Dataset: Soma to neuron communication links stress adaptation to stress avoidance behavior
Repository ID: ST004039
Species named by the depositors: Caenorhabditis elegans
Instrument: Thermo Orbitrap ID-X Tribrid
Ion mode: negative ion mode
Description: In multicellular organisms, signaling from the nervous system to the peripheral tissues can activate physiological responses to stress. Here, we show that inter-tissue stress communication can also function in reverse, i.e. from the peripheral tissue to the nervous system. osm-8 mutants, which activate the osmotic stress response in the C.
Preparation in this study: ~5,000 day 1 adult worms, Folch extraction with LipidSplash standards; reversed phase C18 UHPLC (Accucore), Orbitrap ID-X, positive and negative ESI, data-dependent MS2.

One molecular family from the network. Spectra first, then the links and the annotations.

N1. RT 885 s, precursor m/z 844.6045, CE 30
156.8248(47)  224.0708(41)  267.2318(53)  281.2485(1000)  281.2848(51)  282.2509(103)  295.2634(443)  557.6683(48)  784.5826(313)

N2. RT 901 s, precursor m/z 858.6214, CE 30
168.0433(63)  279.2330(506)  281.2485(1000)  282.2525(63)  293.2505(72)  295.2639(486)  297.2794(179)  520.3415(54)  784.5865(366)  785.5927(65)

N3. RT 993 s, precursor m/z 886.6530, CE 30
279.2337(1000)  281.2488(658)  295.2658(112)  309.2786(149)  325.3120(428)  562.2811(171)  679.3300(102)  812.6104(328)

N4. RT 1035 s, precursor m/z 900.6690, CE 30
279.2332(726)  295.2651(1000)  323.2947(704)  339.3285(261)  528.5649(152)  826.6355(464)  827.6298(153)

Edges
N4 - N2: 42.0476 (+C3H6)
N3 - N2: 28.0316 (+C2H4)
N2 - N1: 14.0169 (+CH2)

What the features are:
N4: phosphatidylcholine; PC 40:2; C48H92NO8P; [M+CH3COO]-.
N2: PC 37:2, C45H86NO8P, [M+CH3COO]-; phosphatidylcholine by its class-specific fragments.
N3: C49H93NO10P-; most likely C47H90NO8P as [M+CH3COO]-. No structure assigned. Likely class: Glycerophospholipids.
N1: Level 3: PC 18:1_19:1 | C45H86NO8P | [M+HCOO]-.
